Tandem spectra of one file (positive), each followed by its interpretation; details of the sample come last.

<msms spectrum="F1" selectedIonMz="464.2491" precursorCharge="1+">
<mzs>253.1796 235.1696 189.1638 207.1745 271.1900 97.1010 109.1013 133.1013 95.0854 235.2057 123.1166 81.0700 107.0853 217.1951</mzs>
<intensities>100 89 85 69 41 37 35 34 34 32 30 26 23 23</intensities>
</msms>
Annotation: C21H38NO10+; most likely C21H34O10 as [M+NH4]+. No structure assigned. (p = 0.95). Retention 286 s.
Peak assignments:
  81.0700 C6H9+
  95.0854 C7H11+
  97.1010 C7H13+
  107.0853 C8H11+
  109.1013 C8H13+
  123.1166 C9H15+
  133.1013 C10H13+
  189.1638 C14H21+
  207.1745 C14H23O+
  217.1951 C16H25+
  235.1696 C15H23O2+
  235.2057 C16H27O+
  253.1796 C15H25O3+
  271.1900 C15H27O4+

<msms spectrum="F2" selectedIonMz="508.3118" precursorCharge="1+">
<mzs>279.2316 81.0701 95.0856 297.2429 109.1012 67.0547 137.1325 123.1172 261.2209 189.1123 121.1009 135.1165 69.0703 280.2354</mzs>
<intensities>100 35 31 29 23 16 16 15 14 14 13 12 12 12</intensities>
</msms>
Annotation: C24H46NO10+; most likely C24H42O10 as [M+NH4]+. No structure assigned. (p = 0.97). Retention 288 s.
Ranked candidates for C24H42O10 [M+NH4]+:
  12-Hydroxy-13-O-glucuronoside-octadec-9Z-enoate, CCCCCC(O)C(CC=CCCCCCCCC(=O)O)OC1OC(C(=O)O)C(O)C(O)C1O (0.11)
  12-O-Glucuronoside-13-hydroxyoctadec-9Z-enoate, CCCCCC(OC1OC(C(=O)O)C(O)C(O)C1O)C(O)CC=CCCCCCCCC(=O)O (0.11)
  9-Hydroxy-10-O-glucuronoside-12Z-octadecenoate, CCCCCC=CCC(OC1OC(C(=O)O)C(O)C(O)C1O)C(O)CCCCCCCC(=O)O (0.06)
  10-Hydroxy-octadec-12Z-enoate-9-glucuronide, CCCCCC=CCC(O)C(CCCCCCCC(=O)O)OC1OC(C(=O)O)C(O)C(O)C1O (0.04)
  something else (0.68)
Peak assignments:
  67.0547 C5H7+
  69.0703 C5H9+
  81.0701 C6H9+
  95.0856 C7H11+
  109.1012 C8H13+
  121.1009 C9H13+
  123.1172 C9H15+
  135.1165 C10H15+
  137.1325 C10H17+
  189.1123 C9H17O4+
  261.2209 C18H29O+
  279.2316 C18H31O2+
  297.2429 C18H33O3+

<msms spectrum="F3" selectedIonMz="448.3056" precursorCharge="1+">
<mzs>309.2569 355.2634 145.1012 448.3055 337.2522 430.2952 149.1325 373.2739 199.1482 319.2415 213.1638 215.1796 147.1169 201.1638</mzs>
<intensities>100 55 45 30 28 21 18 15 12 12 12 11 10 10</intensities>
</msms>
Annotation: The ion is C26H42NO5+. (p = 1.00). Retention 289 s.
Peak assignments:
  145.1012 C11H13+
  147.1169 C11H15+
  149.1325 C11H17+
  199.1482 C15H19+
  201.1638 C15H21+
  213.1638 C16H21+
  215.1796 C16H23+
  309.2569 C23H33+
  319.2415 C24H31+
  337.2522 C24H33O+
  355.2634 C24H35O2+ (loss of C2H7NO3)
  373.2739 C24H37O3+ (loss of C2H5NO2)
  430.2952 C26H40NO4+ (loss of H2O)
  448.3055 C26H42NO5+ precursor

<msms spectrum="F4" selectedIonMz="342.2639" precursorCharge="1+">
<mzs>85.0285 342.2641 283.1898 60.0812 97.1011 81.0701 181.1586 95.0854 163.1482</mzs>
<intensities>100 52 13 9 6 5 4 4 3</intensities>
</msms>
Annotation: [M+H]+ of CAR 12:1, C19H35NO4 (rule-based lipid annotation). The chain is known only by its carbons and double bonds. Retention 290 s.
Peak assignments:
  60.0812 C3H10N+
  81.0701 C6H9+
  85.0285 C4H5O2+
  97.1011 C7H13+
  181.1586 C12H21O+
  283.1898 C16H27O4+ (loss of C3H9N)
  342.2641 C19H36NO4+ precursor

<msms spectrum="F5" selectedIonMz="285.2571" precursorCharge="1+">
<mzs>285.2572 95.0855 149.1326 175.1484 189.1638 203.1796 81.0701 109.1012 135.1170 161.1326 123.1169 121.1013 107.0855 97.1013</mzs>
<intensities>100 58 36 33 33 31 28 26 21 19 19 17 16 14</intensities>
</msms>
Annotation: The ion is C21H33+. (p = 1.00). Retention 291 s.
Ranked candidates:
  pregnanediol, CC(O)C1CCC2C3CCC4CC(O)CCC4(C)C3CCC12C as [M+H-2H2O]+ (0.46)
  5alpha-pregnene-3beta-ol, C=CC1CCC2C3CCC4CC(O)CCC4(C)C3CCC12C as [M+H-H2O]+ (0.04)
  something else (0.50)
Peak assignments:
  81.0701 C6H9+
  95.0855 C7H11+
  97.1013 C7H13+
  107.0855 C8H11+
  109.1012 C8H13+
  121.1013 C9H13+
  123.1169 C9H15+
  135.1170 C10H15+
  149.1326 C11H17+
  161.1326 C12H17+
  175.1484 C13H19+
  189.1638 C14H21+ (loss of C7H12)
  203.1796 C15H23+ (loss of C6H10)
  285.2572 C21H33+ precursor

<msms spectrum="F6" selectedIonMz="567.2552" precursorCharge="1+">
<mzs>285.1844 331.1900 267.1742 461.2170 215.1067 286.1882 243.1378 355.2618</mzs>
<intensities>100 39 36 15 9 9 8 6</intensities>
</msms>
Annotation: Unassigned. Retention 292 s.

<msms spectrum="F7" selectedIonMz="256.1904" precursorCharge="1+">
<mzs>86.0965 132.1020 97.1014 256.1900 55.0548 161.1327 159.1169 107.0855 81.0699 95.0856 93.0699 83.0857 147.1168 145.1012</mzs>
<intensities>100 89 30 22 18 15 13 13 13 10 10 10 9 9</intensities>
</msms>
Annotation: C14H26NO3+; most likely C14H25NO3 as [M+H]+. No structure assigned. Likely class: Carboxylic acids and derivatives. (p = 0.82). Retention 295 s.
Peak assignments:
  55.0548 C4H7+
  81.0699 C6H9+
  83.0857 C6H11+
  86.0965 C5H12N+
  93.0699 C7H9+
  95.0856 C7H11+
  97.1014 C7H13+
  107.0855 C8H11+
  132.1020 C6H14NO2+
  145.1012 C11H13+
  147.1168 C11H15+
  159.1169 C12H15+ (loss of C2H11NO3)
  161.1327 C12H17+ (loss of C2H9NO3)
  256.1900 C14H26NO3+ precursor

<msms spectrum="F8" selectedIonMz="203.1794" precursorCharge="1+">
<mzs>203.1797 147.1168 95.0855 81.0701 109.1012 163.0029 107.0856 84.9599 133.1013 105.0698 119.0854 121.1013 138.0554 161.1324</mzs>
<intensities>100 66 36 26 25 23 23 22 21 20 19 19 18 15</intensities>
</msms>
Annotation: The ion is C15H23+. (p = 1.00) Possibly an in-source product of F5. Retention 295 s.
Peak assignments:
  81.0701 C6H9+
  95.0855 C7H11+
  105.0698 C8H9+ (loss of C7H14)
  107.0856 C8H11+ (loss of C7H12)
  109.1012 C8H13+ (loss of C7H10)
  119.0854 C9H11+ (loss of C6H12)
  121.1013 C9H13+ (loss of C6H10)
  133.1013 C10H13+ (loss of C5H10)
  147.1168 C11H15+ (loss of C4H8)
  161.1324 C12H17+ (loss of C3H6)
  203.1797 C15H23+ precursor

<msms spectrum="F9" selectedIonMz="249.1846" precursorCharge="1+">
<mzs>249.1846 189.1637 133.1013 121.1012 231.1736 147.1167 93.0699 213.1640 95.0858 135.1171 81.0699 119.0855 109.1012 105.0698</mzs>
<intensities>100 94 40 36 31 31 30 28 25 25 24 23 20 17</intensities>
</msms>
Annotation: The ion is C16H25O2+. (p = 1.00). Retention 295 s.
Peak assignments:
  81.0699 C6H9+
  93.0699 C7H9+
  95.0858 C7H11+
  105.0698 C8H9+
  109.1012 C8H13+
  119.0855 C9H11+
  121.1012 C9H13+
  133.1013 C10H13+
  135.1171 C10H15+
  147.1167 C11H15+
  189.1637 C14H21+ (loss of C2H4O2)
  213.1640 C16H21+ (loss of 2 H2O)
  231.1736 C16H23O+ (loss of H2O)
  249.1846 C16H25O2+ precursor

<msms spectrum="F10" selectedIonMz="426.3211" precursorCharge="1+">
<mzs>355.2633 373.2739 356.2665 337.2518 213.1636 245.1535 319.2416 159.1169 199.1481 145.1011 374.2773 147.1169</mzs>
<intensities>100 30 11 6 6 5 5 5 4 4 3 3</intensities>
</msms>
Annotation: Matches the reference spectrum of cholic acid. Formula C24H40O5, ion [M+NH4]+, structure CC(CCC(=O)O)C1CCC2C3C(O)CC4CC(O)CCC4(C)C3CC(O)C12C. Retention 296 s.
Peak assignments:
  145.1011 C11H13+
  147.1169 C11H15+
  159.1169 C12H15+
  199.1481 C15H19+
  213.1636 C16H21+
  337.2518 C24H33O+ (loss of H11NO4)
  355.2633 C24H35O2+ (loss of H9NO3)
  373.2739 C24H37O3+ (loss of 2 H2O + NH3)

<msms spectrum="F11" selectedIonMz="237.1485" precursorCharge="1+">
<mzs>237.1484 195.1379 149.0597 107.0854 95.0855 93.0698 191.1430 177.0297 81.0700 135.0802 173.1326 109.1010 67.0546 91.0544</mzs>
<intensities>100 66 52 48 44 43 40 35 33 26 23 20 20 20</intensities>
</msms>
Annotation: The ion is C14H21O3+. (p = 1.00). Retention 299 s.
Peak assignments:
  67.0546 C5H7+
  81.0700 C6H9+
  91.0544 C7H7+
  93.0698 C7H9+
  95.0855 C7H11+
  107.0854 C8H11+
  109.1010 C8H13+
  135.0802 C9H11O+
  149.0597 C9H9O2+ (loss of C5H12O)
  173.1326 C13H17+ (loss of CH2O2 + H2O)
  191.1430 C13H19O+ (loss of CH2O2)
  195.1379 C12H19O2+ (loss of C2H2O)
  237.1484 C14H21O3+ precursor

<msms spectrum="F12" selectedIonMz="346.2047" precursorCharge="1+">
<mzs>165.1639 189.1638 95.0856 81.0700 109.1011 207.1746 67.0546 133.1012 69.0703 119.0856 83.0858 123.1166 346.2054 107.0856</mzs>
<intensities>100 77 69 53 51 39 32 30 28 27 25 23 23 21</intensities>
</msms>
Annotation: The ion is C17H32NO4S+. (p = 0.97). Retention 300 s.
Peak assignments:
  67.0546 C5H7+
  69.0703 C5H9+
  81.0700 C6H9+
  83.0858 C6H11+
  95.0856 C7H11+
  107.0856 C8H11+
  109.1011 C8H13+
  119.0856 C9H11+
  123.1166 C9H15+
  133.1012 C10H13+
  165.1639 C12H21+
  189.1638 C14H21+
  207.1746 C14H23O+
  346.2054 C17H32NO4S+ precursor

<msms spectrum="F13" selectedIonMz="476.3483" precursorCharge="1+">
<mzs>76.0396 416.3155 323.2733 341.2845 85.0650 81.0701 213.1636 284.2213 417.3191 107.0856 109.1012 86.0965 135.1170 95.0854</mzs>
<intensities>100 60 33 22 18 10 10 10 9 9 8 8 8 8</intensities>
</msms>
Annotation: C27H46N3O4+; most likely C27H45N3O4 as [M+H]+. No structure assigned. (p = 0.96). Retention 303 s.
Ranked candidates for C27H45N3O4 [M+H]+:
  CC(CCC(=O)NCC(=O)O)C1CCC2C3CCC4CC(NC(N)=O)CCC4(C)C3CCC12C (in silico) (0.15)
  something else (0.85)
Peak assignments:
  76.0396 C2H6NO2+
  81.0701 C6H9+
  85.0650 C5H9O+
  86.0965 C5H12N+
  95.0854 C7H11+
  107.0856 C8H11+
  109.1012 C8H13+
  135.1170 C10H15+
  213.1636 C16H21+
  284.2213 C16H30NO3+
  323.2733 C24H35+
  341.2845 C24H37O+
  416.3155 C26H42NO3+ (loss of CH4N2O)

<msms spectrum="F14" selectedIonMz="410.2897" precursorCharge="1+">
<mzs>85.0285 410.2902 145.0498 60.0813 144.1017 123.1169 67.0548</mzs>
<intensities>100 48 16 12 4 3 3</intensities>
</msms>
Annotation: Level 3: CAR 16:3;O | C23H39NO5 | [M+H]+. Retention 304 s.
Peak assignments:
  60.0813 C3H10N+
  85.0285 C4H5O2+
  144.1017 C7H14NO2+
  145.0498 C6H9O4+
  410.2902 C23H40NO5+ precursor

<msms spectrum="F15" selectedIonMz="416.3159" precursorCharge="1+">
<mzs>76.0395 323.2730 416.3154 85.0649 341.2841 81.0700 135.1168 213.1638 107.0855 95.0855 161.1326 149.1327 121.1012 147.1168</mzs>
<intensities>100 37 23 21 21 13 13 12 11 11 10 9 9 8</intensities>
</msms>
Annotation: The ion is C26H42NO3+. Likely class: Steroids and steroid derivatives. (p = 1.00). Retention 305 s.
Peak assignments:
  76.0395 C2H6NO2+
  81.0700 C6H9+
  85.0649 C5H9O+
  95.0855 C7H11+
  107.0855 C8H11+
  121.1012 C9H13+
  135.1168 C10H15+
  147.1168 C11H15+
  149.1327 C11H17+
  161.1326 C12H17+
  213.1638 C16H21+
  323.2730 C24H35+ (loss of C2H7NO3)
  341.2841 C24H37O+ (loss of C2H5NO2)
  416.3154 C26H42NO3+ precursor

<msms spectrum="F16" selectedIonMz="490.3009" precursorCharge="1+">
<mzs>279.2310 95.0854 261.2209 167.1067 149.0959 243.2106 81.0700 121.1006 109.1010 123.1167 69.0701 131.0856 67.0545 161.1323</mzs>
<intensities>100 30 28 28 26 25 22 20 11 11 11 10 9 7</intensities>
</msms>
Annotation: C24H44NO9+; most likely C24H40O9 as [M+NH4]+. No structure assigned. (p = 0.93). Retention 306 s.
Peak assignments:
  67.0545 C5H7+
  69.0701 C5H9+
  81.0700 C6H9+
  95.0854 C7H11+
  109.1010 C8H13+
  121.1006 C9H13+
  123.1167 C9H15+
  131.0856 C10H11+
  149.0959 C10H13O+
  161.1323 C12H17+
  167.1067 C10H15O2+
  243.2106 C18H27+
  261.2209 C18H29O+
  279.2310 C18H31O2+

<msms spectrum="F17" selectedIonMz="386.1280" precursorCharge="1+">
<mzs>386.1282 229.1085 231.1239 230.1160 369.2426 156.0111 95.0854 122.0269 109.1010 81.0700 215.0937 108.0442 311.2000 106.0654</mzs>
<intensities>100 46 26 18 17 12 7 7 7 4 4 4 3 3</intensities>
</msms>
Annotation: C18H20N5O3S+; most likely C18H19N5O3S as [M+H]+. No structure assigned. (p = 0.93). Retention 307 s.
Peak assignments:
  81.0700 C6H9+
  95.0854 C7H11+
  106.0654 C7H8N+
  108.0442 C6H6NO+
  109.1010 C8H13+
  122.0269 C3H8NO2S+
  156.0111 C6H6NO2S+
  229.1085 C12H13N4O+
  230.1160 C12H14N4O+•
  231.1239 C12H15N4O+
  386.1282 C18H20N5O3S+ precursor

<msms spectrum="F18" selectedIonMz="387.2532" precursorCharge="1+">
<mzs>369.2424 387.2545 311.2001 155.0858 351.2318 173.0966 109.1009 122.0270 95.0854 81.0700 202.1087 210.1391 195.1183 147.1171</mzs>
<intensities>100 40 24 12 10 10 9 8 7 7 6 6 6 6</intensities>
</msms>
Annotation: The ion is C24H35O4+. (p = 1.00). Retention 308 s.
Peak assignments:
  81.0700 C6H9+
  95.0854 C7H11+
  109.1009 C8H13+
  147.1171 C11H15+
  155.0858 C12H11+
  173.0966 C12H13O+
  311.2001 C21H27O2+ (loss of C3H8O2)
  351.2318 C24H31O2+ (loss of 2 H2O)
  369.2424 C24H33O3+ (loss of H2O)
  387.2545 C24H35O4+ precursor

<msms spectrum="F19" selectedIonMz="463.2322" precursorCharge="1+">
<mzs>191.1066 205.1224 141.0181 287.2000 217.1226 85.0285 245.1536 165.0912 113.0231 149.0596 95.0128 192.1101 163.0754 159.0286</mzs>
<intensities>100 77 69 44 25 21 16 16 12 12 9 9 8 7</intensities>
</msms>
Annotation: The ion is C25H35O8+. (p = 0.98). Retention 308 s.
Peak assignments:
  85.0285 C4H5O2+
  95.0128 C5H3O2+
  113.0231 C5H5O3+
  141.0181 C6H5O4+
  149.0596 C9H9O2+
  159.0286 C6H7O5+
  163.0754 C10H11O2+
  165.0912 C10H13O2+
  191.1066 C12H15O2+
  205.1224 C13H17O2+
  217.1226 C14H17O2+
  245.1536 C16H21O2+
  287.2000 C19H27O2+

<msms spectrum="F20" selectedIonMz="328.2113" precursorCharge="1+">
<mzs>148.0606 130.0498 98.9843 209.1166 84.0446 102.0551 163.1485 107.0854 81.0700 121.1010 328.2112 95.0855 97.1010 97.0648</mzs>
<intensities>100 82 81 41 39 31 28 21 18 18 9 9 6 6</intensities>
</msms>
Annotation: The ion is C17H30NO5+. (p = 0.99). Retention 311 s.
Peak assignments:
  81.0700 C6H9+
  84.0446 C4H6NO+
  95.0855 C7H11+
  97.0648 C6H9O+
  97.1010 C7H13+
  102.0551 C4H8NO2+
  107.0854 C8H11+
  121.1010 C9H13+
  130.0498 C5H8NO3+
  148.0606 C5H10NO4+
  163.1485 C12H19+
  209.1166 C12H17O3+
  328.2112 C17H30NO5+ precursor

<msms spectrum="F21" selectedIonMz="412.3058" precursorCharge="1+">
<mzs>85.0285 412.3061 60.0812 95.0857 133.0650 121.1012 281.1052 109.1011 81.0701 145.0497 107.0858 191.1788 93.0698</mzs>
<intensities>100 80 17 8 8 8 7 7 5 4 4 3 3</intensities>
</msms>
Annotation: Lipid: CAR 16:2;O (C23H41NO5, [M+H]+). Retention 312 s.
Peak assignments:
  60.0812 C3H10N+
  81.0701 C6H9+
  85.0285 C4H5O2+
  95.0857 C7H11+
  109.1011 C8H13+
  121.1012 C9H13+
  133.0650 C9H9O+
  412.3061 C23H42NO5+ precursor

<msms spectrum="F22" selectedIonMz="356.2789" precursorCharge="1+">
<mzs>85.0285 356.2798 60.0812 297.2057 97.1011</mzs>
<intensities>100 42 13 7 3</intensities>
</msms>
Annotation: Lipid: CAR 13:1 (C20H37NO4, [M+H]+). Retention 314 s.
Peak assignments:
  60.0812 C3H10N+
  85.0285 C4H5O2+
  297.2057 C17H29O4+ (loss of C3H9N)
  356.2798 C20H38NO4+ precursor

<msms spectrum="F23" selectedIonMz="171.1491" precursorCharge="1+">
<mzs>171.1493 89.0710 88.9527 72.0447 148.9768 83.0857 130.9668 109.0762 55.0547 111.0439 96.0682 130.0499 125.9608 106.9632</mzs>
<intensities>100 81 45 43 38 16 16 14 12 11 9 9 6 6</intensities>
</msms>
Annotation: The ion is C9H19N2O+. (p = 0.96). Retention 317 s.
Ranked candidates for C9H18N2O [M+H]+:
  3-Cyclohexyl-1,1-dimethylurea, CN(C)C(=O)NC1CCCCC1 (0.37)
  something else (0.63)
Peak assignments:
  55.0547 C4H7+
  72.0447 C3H6NO+ (loss of C6H13N)
  83.0857 C6H11+ (loss of C3H8N2O)
  89.0710 C3H9N2O+ (loss of C6H10)
  109.0762 C6H9N2+ (loss of C3H10O)
  171.1493 C9H19N2O+ precursor

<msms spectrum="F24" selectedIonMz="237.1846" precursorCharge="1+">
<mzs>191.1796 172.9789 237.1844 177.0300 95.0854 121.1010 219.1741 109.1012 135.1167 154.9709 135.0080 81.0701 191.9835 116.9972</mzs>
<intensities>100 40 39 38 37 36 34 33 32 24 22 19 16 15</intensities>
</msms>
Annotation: C15H25O2+; most likely C15H24O2 as [M+H]+. No structure assigned. (p = 0.95). Retention 324 s.
Ranked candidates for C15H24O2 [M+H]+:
  farnesoic acid, CC(C)=CCCC(C)=CCCC(C)=CC(=O)O (0.26)
  Sanghuanglin, C=C1CCCC(C)(C)C1CCC(C)=CC(=O)O (0.06)
  3,5,6,10-tetramethylundeca-2,4,9-trienoic acid, CC(C)=CCCC(C)C(C)=CC(C)=CC(=O)O (0.04)
  something else (0.64)
Peak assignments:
  81.0701 C6H9+
  95.0854 C7H11+
  109.1012 C8H13+
  121.1010 C9H13+
  135.1167 C10H15+
  191.1796 C14H23+ (loss of CH2O2)
  219.1741 C15H23O+ (loss of H2O)
  237.1844 C15H25O2+ precursor

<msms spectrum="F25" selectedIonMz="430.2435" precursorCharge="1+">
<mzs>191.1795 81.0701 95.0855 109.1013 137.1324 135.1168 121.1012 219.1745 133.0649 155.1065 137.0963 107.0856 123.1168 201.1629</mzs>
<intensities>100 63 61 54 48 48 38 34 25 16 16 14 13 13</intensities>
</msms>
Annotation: C21H36NO8+; most likely C21H32O8 as [M+NH4]+. No structure assigned. (p = 0.95). Retention 324 s.
Peak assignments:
  81.0701 C6H9+
  95.0855 C7H11+
  107.0856 C8H11+
  109.1013 C8H13+
  121.1012 C9H13+
  123.1168 C9H15+
  133.0649 C9H9O+
  135.1168 C10H15+
  137.0963 C9H13O+
  137.1324 C10H17+
  155.1065 C9H15O2+
  191.1795 C14H23+
  201.1629 C15H21+
  219.1745 C15H23O+

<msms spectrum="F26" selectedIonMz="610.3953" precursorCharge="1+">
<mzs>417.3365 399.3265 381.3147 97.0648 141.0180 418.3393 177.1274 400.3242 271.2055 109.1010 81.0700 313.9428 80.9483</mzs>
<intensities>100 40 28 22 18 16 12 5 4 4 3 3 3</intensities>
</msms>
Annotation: C33H56NO9+; most likely C33H52O9 as [M+NH4]+. No structure assigned. (p = 0.98). Retention 325 s.
Peak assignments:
  97.0648 C6H9O+
  141.0180 C6H5O4+
  177.1274 C12H17O+
  271.2055 C19H27O+
  381.3147 C27H41O+
  399.3265 C27H43O2+
  417.3365 C27H45O3+

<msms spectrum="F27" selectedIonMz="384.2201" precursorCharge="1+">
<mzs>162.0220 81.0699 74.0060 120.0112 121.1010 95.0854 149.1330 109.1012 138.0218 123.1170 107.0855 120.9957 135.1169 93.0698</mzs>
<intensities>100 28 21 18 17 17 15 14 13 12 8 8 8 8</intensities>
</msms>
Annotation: The ion is C20H34NO4S+. (p = 0.98). Retention 327 s.
Peak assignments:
  74.0060 C2H4NS+
  81.0699 C6H9+
  93.0698 C7H9+
  95.0854 C7H11+
  107.0855 C8H11+
  109.1012 C8H13+
  120.0112 C3H6NO2S+
  120.9957 C3H5O3S+
  121.1010 C9H13+
  123.1170 C9H15+
  135.1169 C10H15+
  138.0218 C3H8NO3S+
  149.1330 C11H17+
  162.0220 C5H8NO3S+

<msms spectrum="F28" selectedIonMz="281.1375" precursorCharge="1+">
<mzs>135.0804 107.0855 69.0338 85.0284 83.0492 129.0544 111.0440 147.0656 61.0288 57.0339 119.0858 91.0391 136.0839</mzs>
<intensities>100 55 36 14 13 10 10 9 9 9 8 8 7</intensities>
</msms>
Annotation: The ion is C15H21O5+. (p = 1.00). Retention 330 s.
Ranked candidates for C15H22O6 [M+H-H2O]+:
  Cc1ccc(C2OC(CO)C(O)C(C(O)CO)O2)cc1C (0.27)
  Cc1ccc(C2OCC(O)C(C(O)C(O)CO)O2)cc1C (0.09)
  Cc1ccc(C2OCC(O)C(C(O)C(O)CO)O2)c(C)c1 (0.07)
  something else (0.57)
Peak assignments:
  57.0339 C3H5O+
  61.0288 C2H5O2+
  69.0338 C4H5O+
  83.0492 C5H7O+
  85.0284 C4H5O2+
  91.0391 C3H7O3+
  107.0855 C8H11+
  111.0440 C6H7O2+
  119.0858 C9H11+
  129.0544 C6H9O3+
  135.0804 C9H11O+
  147.0656 C6H11O4+

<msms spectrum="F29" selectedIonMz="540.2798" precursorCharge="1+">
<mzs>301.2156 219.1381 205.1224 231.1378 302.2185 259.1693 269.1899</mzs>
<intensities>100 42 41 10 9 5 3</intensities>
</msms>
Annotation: C27H42NO10+; most likely C27H38O10 as [M+NH4]+. No structure assigned. (p = 0.98). Retention 333 s.
Peak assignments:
  205.1224 C13H17O2+
  219.1381 C14H19O2+
  231.1378 C15H19O2+
  259.1693 C17H23O2+
  301.2156 C20H29O2+

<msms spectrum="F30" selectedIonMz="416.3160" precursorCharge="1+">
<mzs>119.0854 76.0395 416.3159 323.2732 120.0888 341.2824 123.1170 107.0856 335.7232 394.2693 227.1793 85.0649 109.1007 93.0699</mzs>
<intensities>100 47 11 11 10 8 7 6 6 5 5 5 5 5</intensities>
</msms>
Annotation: The ion is C26H42NO3+. (p = 1.00). Retention 337 s.
Peak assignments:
  76.0395 C2H6NO2+
  85.0649 C5H9O+
  93.0699 C7H9+
  107.0856 C8H11+
  109.1007 C8H13+
  119.0854 C9H11+
  123.1170 C9H15+
  227.1793 C17H23+
  323.2732 C24H35+ (loss of C2H7NO3)
  341.2824 C24H37O+ (loss of C2H5NO2)
  416.3159 C26H42NO3+ precursor

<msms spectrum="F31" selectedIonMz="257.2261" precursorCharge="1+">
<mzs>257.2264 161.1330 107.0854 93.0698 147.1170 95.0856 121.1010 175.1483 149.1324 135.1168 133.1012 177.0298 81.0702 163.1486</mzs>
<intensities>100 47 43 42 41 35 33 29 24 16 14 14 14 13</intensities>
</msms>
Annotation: The ion is C19H29+. (p = 1.00). Retention 347 s.
Ranked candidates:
  Androstane-3,17-diol, CC12CCC3C(CCC4CC(O)CCC43C)C1CCC2O as [M+H-2H2O]+ (0.08)
  CC12CCCC1C1CC=C3CC(O)CCC3(C)C1CC2 as [M+H-H2O]+ (0.08)
  CC12CCCC=C1CCC1C2CCC2(C)C(O)CCC12 as [M+H-H2O]+ (0.08)
  something else (0.76)
Peak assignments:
  81.0702 C6H9+
  93.0698 C7H9+
  95.0856 C7H11+
  107.0854 C8H11+
  121.1010 C9H13+
  133.1012 C10H13+
  135.1168 C10H15+
  147.1170 C11H15+
  149.1324 C11H17+
  161.1330 C12H17+ (loss of C7H12)
  163.1486 C12H19+ (loss of C7H10)
  175.1483 C13H19+ (loss of C6H10)
  257.2264 C19H29+ precursor

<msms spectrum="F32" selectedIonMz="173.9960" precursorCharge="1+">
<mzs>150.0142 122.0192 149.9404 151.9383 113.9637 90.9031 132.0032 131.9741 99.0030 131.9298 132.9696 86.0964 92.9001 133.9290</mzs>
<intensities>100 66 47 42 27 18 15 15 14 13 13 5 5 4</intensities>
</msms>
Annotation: No annotation. Retention 349 s.

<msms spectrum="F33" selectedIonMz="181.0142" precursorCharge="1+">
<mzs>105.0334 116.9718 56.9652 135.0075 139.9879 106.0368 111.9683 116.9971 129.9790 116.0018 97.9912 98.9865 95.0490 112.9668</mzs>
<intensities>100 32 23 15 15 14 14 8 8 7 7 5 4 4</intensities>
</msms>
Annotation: No annotation. Retention 370 s.

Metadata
Organism: Homo sapiens
Instrument: Q Exactive
Method: C18 RP-UHPLC, positive mode, Q Exactive
Material: urine
Title: IIN - Seed Urine Data
Repository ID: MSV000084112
